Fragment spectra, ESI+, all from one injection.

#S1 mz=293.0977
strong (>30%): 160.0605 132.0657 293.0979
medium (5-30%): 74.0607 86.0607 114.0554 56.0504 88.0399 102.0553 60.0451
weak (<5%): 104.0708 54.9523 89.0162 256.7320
Level 2: EDTA | C10H16N2O8 | [M+H]+ | O=C(O)CN(CCN(CC(=O)O)CC(=O)O)CC(=O)O. Class: Carboxylic acids and derivatives. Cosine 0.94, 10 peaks. RT = 357 s.
Assigned peaks: 56.0504 = C3H6N+; 60.0451 = C2H6NO+; 74.0607 = C3H8NO+; 86.0607 = C4H8NO+; 88.0399 = C3H6NO2+; 102.0553 = C4H8NO2+; 104.0708 = C4H10NO2+; 114.0554 = C5H8NO2+; 132.0657 = C5H10NO3+; 160.0605 = C6H10NO4+; 293.0979 = C10H17N2O8+ precursor

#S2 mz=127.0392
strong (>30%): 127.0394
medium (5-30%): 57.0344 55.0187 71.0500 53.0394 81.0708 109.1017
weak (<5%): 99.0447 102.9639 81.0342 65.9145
Composition C6H7O3+; not identified further. Likely class: Pyrans. Confidence 1.00. RT = 322 s.
Assigned peaks: 53.0394 = C4H5+ (C2H2O3 lost); 55.0187 = C3H3O+ (C3H4O2 lost); 57.0344 = C3H5O+ (C3H2O2 lost); 71.0500 = C4H7O+ (C2O2 lost); 81.0342 = C5H5O+ (CH2O2 lost); 99.0447 = C5H7O2+ (CO lost); 127.0394 = C6H7O3+ precursor

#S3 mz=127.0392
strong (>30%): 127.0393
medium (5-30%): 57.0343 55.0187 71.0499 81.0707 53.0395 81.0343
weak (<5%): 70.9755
Composition C6H7O3+; not identified further. Confidence 1.00. RT = 351 s.
Assigned peaks: 53.0395 = C4H5+ (C2H2O3 lost); 55.0187 = C3H3O+ (C3H4O2 lost); 57.0343 = C3H5O+ (C3H2O2 lost); 71.0499 = C4H7O+ (C2O2 lost); 81.0343 = C5H5O+ (CH2O2 lost); 127.0393 = C6H7O3+ precursor

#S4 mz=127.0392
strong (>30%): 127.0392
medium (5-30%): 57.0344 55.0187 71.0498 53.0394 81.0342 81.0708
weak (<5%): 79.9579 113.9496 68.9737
Composition C6H7O3+; not identified further. Likely class: Pyrans. Confidence 1.00. RT = 364 s.
Assigned peaks: 53.0394 = C4H5+ (C2H2O3 lost); 55.0187 = C3H3O+ (C3H4O2 lost); 57.0344 = C3H5O+ (C3H2O2 lost); 71.0498 = C4H7O+ (C2O2 lost); 81.0342 = C5H5O+ (CH2O2 lost); 127.0392 = C6H7O3+ precursor

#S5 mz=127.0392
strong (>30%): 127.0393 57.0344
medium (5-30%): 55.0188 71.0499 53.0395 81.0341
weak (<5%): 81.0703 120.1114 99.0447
Composition C6H7O3+; not identified further. Likely class: Pyrans. Confidence 1.00. RT = 345 s.
Assigned peaks: 53.0395 = C4H5+ (C2H2O3 lost); 55.0188 = C3H3O+ (C3H4O2 lost); 57.0344 = C3H5O+ (C3H2O2 lost); 71.0499 = C4H7O+ (C2O2 lost); 81.0341 = C5H5O+ (CH2O2 lost); 99.0447 = C5H7O2+ (CO lost); 127.0393 = C6H7O3+ precursor

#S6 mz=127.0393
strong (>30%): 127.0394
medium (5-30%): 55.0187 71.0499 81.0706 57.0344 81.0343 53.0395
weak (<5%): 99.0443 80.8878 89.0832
Composition C6H7O3+; not identified further. Likely class: Pyrans. Confidence 1.00. RT = 315 s.
Assigned peaks: 53.0395 = C4H5+ (C2H2O3 lost); 55.0187 = C3H3O+ (C3H4O2 lost); 57.0344 = C3H5O+ (C3H2O2 lost); 71.0499 = C4H7O+ (C2O2 lost); 81.0343 = C5H5O+ (CH2O2 lost); 99.0443 = C5H7O2+ (CO lost); 127.0394 = C6H7O3+ precursor

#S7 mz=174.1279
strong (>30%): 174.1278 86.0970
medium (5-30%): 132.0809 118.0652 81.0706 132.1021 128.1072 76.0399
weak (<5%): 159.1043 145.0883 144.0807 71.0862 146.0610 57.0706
Composition C12H16N+; not identified further. Confidence 0.95. RT = 317 s.
Ranked candidates for C12H15N [M+H]+: 2,2,4-Trimethyl-1,2-dihydroquinoline, CC1=CC(C)(C)Nc2ccccc21, p=40%; other, p=60%
Assigned peaks: 57.0706 = C4H9+; 71.0862 = C5H11+; 81.0706 = C6H9+ (C6H7N lost); 86.0970 = C5H12N+ (C7H4 lost); 118.0652 = C8H8N+ (C4H8 lost); 132.0809 = C9H10N+ (C3H6 lost); 144.0807 = C10H10N+ (C2H6 lost); 145.0883 = C10H11N+•; 159.1043 = C11H13N+•; 174.1278 = C12H16N+ precursor

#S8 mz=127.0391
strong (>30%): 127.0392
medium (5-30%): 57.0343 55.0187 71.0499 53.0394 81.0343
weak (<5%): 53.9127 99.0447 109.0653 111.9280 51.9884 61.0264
Composition C6H7O3+; not identified further. Likely class: Pyrans. Confidence 1.00. RT = 357 s.
Assigned peaks: 53.0394 = C4H5+ (C2H2O3 lost); 55.0187 = C3H3O+ (C3H4O2 lost); 57.0343 = C3H5O+ (C3H2O2 lost); 71.0499 = C4H7O+ (C2O2 lost); 81.0343 = C5H5O+ (CH2O2 lost); 99.0447 = C5H7O2+ (CO lost); 127.0392 = C6H7O3+ precursor

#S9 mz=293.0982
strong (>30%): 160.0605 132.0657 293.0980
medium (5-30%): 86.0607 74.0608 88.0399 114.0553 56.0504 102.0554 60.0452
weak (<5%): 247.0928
Putatively EDTA (C10H16N2O8, [M+H]+): C(C(=O)O)N(CCN(CC(=O)O)CC(=O)O)CC(=O)O. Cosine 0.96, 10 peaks. RT = 300 s.
Assigned peaks: 56.0504 = C3H6N+; 60.0452 = C2H6NO+; 74.0608 = C3H8NO+; 86.0607 = C4H8NO+; 88.0399 = C3H6NO2+; 102.0554 = C4H8NO2+; 114.0553 = C5H8NO2+; 132.0657 = C5H10NO3+; 160.0605 = C6H10NO4+; 247.0928 = C9H15N2O6+ (CH2O2 lost); 293.0980 = C10H17N2O8+ precursor

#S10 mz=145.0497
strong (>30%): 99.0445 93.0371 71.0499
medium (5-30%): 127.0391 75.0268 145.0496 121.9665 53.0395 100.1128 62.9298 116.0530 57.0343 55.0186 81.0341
Composition C6H9O4+; not identified further. Confidence 1.00. RT = 304 s.
Assigned peaks: 53.0395 = C4H5+ (C2H4O4 lost); 55.0186 = C3H3O+ (C3H6O3 lost); 57.0343 = C3H5O+ (C3H4O3 lost); 71.0499 = C4H7O+ (C2H2O3 lost); 81.0341 = C5H5O+ (CH2O2 + H2O lost); 99.0445 = C5H7O2+ (CH2O2 lost); 127.0391 = C6H7O3+ (H2O lost); 145.0496 = C6H9O4+ precursor

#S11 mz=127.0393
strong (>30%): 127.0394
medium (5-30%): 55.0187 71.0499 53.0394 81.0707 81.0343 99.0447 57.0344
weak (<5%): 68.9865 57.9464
Composition C6H7O3+; not identified further. Likely class: Pyrans. Confidence 1.00. RT = 303 s.
Assigned peaks: 53.0394 = C4H5+ (C2H2O3 lost); 55.0187 = C3H3O+ (C3H4O2 lost); 57.0344 = C3H5O+ (C3H2O2 lost); 71.0499 = C4H7O+ (C2O2 lost); 81.0343 = C5H5O+ (CH2O2 lost); 99.0447 = C5H7O2+ (CO lost); 127.0394 = C6H7O3+ precursor

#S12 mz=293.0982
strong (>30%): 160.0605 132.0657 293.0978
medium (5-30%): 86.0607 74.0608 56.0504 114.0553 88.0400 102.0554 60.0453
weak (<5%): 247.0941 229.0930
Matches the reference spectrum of EDTA. Formula C10H16N2O8, ion [M+H]+, structure O=C(O)CN(CCN(CC(=O)O)CC(=O)O)CC(=O)O. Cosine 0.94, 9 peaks. RT = 331 s.
Assigned peaks: 56.0504 = C3H6N+; 60.0453 = C2H6NO+; 74.0608 = C3H8NO+; 86.0607 = C4H8NO+; 88.0400 = C3H6NO2+; 102.0554 = C4H8NO2+; 114.0553 = C5H8NO2+; 132.0657 = C5H10NO3+; 160.0605 = C6H10NO4+; 247.0941 = C9H15N2O6+ (CH2O2 lost); 293.0978 = C10H17N2O8+ precursor

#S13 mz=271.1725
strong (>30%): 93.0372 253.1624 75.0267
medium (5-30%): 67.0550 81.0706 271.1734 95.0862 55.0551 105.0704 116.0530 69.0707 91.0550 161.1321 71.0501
Level 4: C15H27O2S+. RT = 349 s.
Assigned peaks: 55.0551 = C4H7+; 67.0550 = C5H7+; 69.0707 = C5H9+; 71.0501 = C4H7O+; 75.0267 = C3H7S+; 81.0706 = C6H9+; 91.0550 = C7H7+; 93.0372 = C3H9OS+; 95.0862 = C7H11+; 105.0704 = C8H9+; 253.1624 = C15H25OS+ (H2O lost); 271.1734 = C15H27O2S+ precursor

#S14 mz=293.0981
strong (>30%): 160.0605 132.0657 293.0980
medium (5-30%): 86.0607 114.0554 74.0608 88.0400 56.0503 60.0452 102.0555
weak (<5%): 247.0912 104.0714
EDTA, C10H16N2O8, [M+H]+, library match (level 2). SMILES O=C(O)CN(CCN(CC(=O)O)CC(=O)O)CC(=O)O. Belongs to Organic acids and derivatives / Carboxylic acids and derivatives. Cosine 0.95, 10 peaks. RT = 318 s.
Assigned peaks: 56.0503 = C3H6N+; 60.0452 = C2H6NO+; 74.0608 = C3H8NO+; 86.0607 = C4H8NO+; 88.0400 = C3H6NO2+; 102.0555 = C4H8NO2+; 104.0714 = C4H10NO2+; 114.0554 = C5H8NO2+; 132.0657 = C5H10NO3+; 160.0605 = C6H10NO4+; 293.0980 = C10H17N2O8+ precursor

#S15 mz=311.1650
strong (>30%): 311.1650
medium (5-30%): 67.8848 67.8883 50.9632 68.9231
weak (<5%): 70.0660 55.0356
No confident match or formula. RT = 337 s

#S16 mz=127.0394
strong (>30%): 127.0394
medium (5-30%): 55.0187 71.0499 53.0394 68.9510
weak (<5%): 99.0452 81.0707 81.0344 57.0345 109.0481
Composition C6H7O3+; not identified further. Confidence 1.00. RT = 310 s.
Assigned peaks: 53.0394 = C4H5+ (C2H2O3 lost); 55.0187 = C3H3O+ (C3H4O2 lost); 57.0345 = C3H5O+ (C3H2O2 lost); 71.0499 = C4H7O+ (C2O2 lost); 81.0344 = C5H5O+ (CH2O2 lost); 99.0452 = C5H7O2+ (CO lost); 127.0394 = C6H7O3+ precursor

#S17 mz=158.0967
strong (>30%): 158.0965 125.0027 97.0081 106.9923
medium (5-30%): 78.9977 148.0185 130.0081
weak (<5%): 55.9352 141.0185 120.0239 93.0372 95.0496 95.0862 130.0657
Not annotated. RT = 305 s

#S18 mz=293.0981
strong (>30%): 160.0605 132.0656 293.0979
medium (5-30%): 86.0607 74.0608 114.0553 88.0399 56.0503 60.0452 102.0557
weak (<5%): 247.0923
Putatively EDTA (C10H16N2O8, [M+H]+): O=C(O)CN(CCN(CC(=O)O)CC(=O)O)CC(=O)O. Compound class: Carboxylic acids and derivatives. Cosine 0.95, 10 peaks. RT = 305 s.
Assigned peaks: 56.0503 = C3H6N+; 60.0452 = C2H6NO+; 74.0608 = C3H8NO+; 86.0607 = C4H8NO+; 88.0399 = C3H6NO2+; 102.0557 = C4H8NO2+; 114.0553 = C5H8NO2+; 132.0656 = C5H10NO3+; 160.0605 = C6H10NO4+; 293.0979 = C10H17N2O8+ precursor

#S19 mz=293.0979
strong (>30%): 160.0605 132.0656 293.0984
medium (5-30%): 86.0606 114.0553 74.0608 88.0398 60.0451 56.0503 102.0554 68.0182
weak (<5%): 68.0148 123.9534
[M+H]+, C10H16N2O8, O=C(O)CN(CCN(CC(=O)O)CC(=O)O)CC(=O)O, EDTA [level 2]. Compound class: Carboxylic acids and derivatives. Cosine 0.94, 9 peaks. RT = 351 s.
Assigned peaks: 56.0503 = C3H6N+; 60.0451 = C2H6NO+; 74.0608 = C3H8NO+; 86.0606 = C4H8NO+; 88.0398 = C3H6NO2+; 102.0554 = C4H8NO2+; 114.0553 = C5H8NO2+; 132.0656 = C5H10NO3+; 160.0605 = C6H10NO4+; 293.0984 = C10H17N2O8+ precursor

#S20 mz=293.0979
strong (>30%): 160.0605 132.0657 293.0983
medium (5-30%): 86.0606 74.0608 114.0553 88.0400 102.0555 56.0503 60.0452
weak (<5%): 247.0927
C10H16N2O8, seen as [M+H]+. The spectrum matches EDTA, O=C(O)CN(CCN(CC(=O)O)CC(=O)O)CC(=O)O (MSI level 2). Class: Organic acids and derivatives > Carboxylic acids and derivatives. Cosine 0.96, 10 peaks. RT = 344 s.
Assigned peaks: 56.0503 = C3H6N+; 60.0452 = C2H6NO+; 74.0608 = C3H8NO+; 86.0606 = C4H8NO+; 88.0400 = C3H6NO2+; 102.0555 = C4H8NO2+; 114.0553 = C5H8NO2+; 132.0657 = C5H10NO3+; 160.0605 = C6H10NO4+; 247.0927 = C9H15N2O6+ (CH2O2 lost); 293.0983 = C10H17N2O8+ precursor

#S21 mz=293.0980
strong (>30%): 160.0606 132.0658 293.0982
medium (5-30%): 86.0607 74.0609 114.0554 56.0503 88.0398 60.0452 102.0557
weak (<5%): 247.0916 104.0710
EDTA, C10H16N2O8, [M+H]+, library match (level 2). SMILES O=C(O)CN(CCN(CC(=O)O)CC(=O)O)CC(=O)O. Class: Carboxylic acids and derivatives. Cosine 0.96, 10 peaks. RT = 338 s.
Assigned peaks: 56.0503 = C3H6N+; 60.0452 = C2H6NO+; 74.0609 = C3H8NO+; 86.0607 = C4H8NO+; 88.0398 = C3H6NO2+; 102.0557 = C4H8NO2+; 104.0710 = C4H10NO2+; 114.0554 = C5H8NO2+; 132.0658 = C5H10NO3+; 160.0606 = C6H10NO4+; 293.0982 = C10H17N2O8+ precursor

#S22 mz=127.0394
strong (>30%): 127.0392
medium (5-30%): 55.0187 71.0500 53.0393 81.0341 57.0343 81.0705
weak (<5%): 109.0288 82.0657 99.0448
Composition C6H7O3+; not identified further. Likely class: Pyrans. Confidence 1.00. RT = 297 s.
Assigned peaks: 53.0393 = C4H5+ (C2H2O3 lost); 55.0187 = C3H3O+ (C3H4O2 lost); 57.0343 = C3H5O+ (C3H2O2 lost); 71.0500 = C4H7O+ (C2O2 lost); 81.0341 = C5H5O+ (CH2O2 lost); 99.0448 = C5H7O2+ (CO lost); 109.0288 = C6H5O2+ (H2O lost); 127.0392 = C6H7O3+ precursor

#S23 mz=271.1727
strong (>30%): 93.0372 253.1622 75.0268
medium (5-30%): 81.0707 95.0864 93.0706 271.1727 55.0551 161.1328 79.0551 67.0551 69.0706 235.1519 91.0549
Level 4: C15H27O2S+. RT = 330 s.
Assigned peaks: 55.0551 = C4H7+; 67.0551 = C5H7+; 69.0706 = C5H9+; 75.0268 = C3H7S+; 79.0551 = C6H7+; 81.0707 = C6H9+; 91.0549 = C7H7+; 93.0372 = C3H9OS+; 93.0706 = C7H9+; 95.0864 = C7H11+; 161.1328 = C12H17+; 235.1519 = C15H23S+ (2 H2O lost); 253.1622 = C15H25OS+ (H2O lost); 271.1727 = C15H27O2S+ precursor

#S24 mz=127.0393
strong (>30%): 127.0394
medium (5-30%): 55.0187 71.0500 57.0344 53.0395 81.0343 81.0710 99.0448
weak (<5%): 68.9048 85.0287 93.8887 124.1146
Composition C6H7O3+; not identified further. Likely class: Pyrans. Confidence 1.00. RT = 333 s.
Assigned peaks: 53.0395 = C4H5+ (C2H2O3 lost); 55.0187 = C3H3O+ (C3H4O2 lost); 57.0344 = C3H5O+ (C3H2O2 lost); 71.0500 = C4H7O+ (C2O2 lost); 81.0343 = C5H5O+ (CH2O2 lost); 85.0287 = C4H5O2+ (C2H2O lost); 99.0448 = C5H7O2+ (CO lost); 127.0394 = C6H7O3+ precursor

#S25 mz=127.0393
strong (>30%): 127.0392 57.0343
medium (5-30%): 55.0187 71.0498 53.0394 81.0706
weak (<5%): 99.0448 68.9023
Composition C6H7O3+; not identified further. Confidence 1.00. RT = 339 s.
Assigned peaks: 53.0394 = C4H5+ (C2H2O3 lost); 55.0187 = C3H3O+ (C3H4O2 lost); 57.0343 = C3H5O+ (C3H2O2 lost); 71.0498 = C4H7O+ (C2O2 lost); 99.0448 = C5H7O2+ (CO lost); 127.0392 = C6H7O3+ precursor

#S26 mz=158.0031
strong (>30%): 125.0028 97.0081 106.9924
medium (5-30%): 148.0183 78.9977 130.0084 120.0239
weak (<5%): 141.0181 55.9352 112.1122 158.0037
Unknown. RT = 339 s

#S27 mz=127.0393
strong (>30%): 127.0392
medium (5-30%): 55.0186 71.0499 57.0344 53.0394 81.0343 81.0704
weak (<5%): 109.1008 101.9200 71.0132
Composition C6H7O3+; not identified further. Likely class: Pyrans. Confidence 1.00. RT = 327 s.
Assigned peaks: 53.0394 = C4H5+ (C2H2O3 lost); 55.0186 = C3H3O+ (C3H4O2 lost); 57.0344 = C3H5O+ (C3H2O2 lost); 71.0132 = C3H3O2+ (C3H4O lost); 71.0499 = C4H7O+ (C2O2 lost); 81.0343 = C5H5O+ (CH2O2 lost); 127.0392 = C6H7O3+ precursor

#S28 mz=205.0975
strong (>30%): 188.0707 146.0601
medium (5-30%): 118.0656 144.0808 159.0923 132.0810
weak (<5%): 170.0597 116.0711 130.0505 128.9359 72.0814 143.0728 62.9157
Neutral formula C11H12N2O2 ([M+H]+); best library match Tryptophan, SMILES NC(Cc1c[nH]c2ccccc12)C(=O)O. The spectrum does not separate it from O=C(O)CNCc1c[nH]c2ccccc12. (Organoheterocyclic compounds / Indoles and derivatives). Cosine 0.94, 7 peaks. RT = 302 s.
Assigned peaks: 118.0656 = C8H8N+ (C3H5NO2 lost); 132.0810 = C9H10N+ (C2H3NO2 lost); 144.0808 = C10H10N+ (CH3NO2 lost); 146.0601 = C9H8NO+ (C2H5NO lost); 159.0923 = C10H11N2+ (CH2O2 lost); 188.0707 = C11H10NO2+ (NH3 lost)

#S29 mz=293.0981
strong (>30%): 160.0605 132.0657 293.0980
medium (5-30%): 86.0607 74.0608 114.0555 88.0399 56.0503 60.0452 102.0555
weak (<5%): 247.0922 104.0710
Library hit: EDTA; C10H16N2O8; [M+H]+; O=C(O)CN(CCN(CC(=O)O)CC(=O)O)CC(=O)O. Class: Organic acids and derivatives > Carboxylic acids and derivatives. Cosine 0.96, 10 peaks. RT = 312 s.
Assigned peaks: 56.0503 = C3H6N+; 60.0452 = C2H6NO+; 74.0608 = C3H8NO+; 86.0607 = C4H8NO+; 88.0399 = C3H6NO2+; 102.0555 = C4H8NO2+; 104.0710 = C4H10NO2+; 114.0555 = C5H8NO2+; 132.0657 = C5H10NO3+; 160.0605 = C6H10NO4+; 293.0980 = C10H17N2O8+ precursor

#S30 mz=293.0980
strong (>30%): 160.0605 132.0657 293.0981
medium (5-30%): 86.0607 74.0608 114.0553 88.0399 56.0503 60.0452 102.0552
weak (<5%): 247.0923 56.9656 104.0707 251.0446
EDTA, C10H16N2O8, [M+H]+, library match (level 2). SMILES O=C(O)CN(CCN(CC(=O)O)CC(=O)O)CC(=O)O. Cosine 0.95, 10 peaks. RT = 324 s.
Assigned peaks: 56.0503 = C3H6N+; 60.0452 = C2H6NO+; 74.0608 = C3H8NO+; 86.0607 = C4H8NO+; 88.0399 = C3H6NO2+; 102.0552 = C4H8NO2+; 104.0707 = C4H10NO2+; 114.0553 = C5H8NO2+; 132.0657 = C5H10NO3+; 160.0605 = C6H10NO4+; 293.0981 = C10H17N2O8+ precursor

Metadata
Organism or sample type: Mus musculus
Instrument: Q Exactive
Preparation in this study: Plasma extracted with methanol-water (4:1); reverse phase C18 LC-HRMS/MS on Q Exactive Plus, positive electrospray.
Extract: methanol-water (4:1)
Treatment: antibiotics
Health: healthy
Strain: C57Bl/6j
Method: C18 positive, Q Exactive Plus
Material: blood plasma
Dataset: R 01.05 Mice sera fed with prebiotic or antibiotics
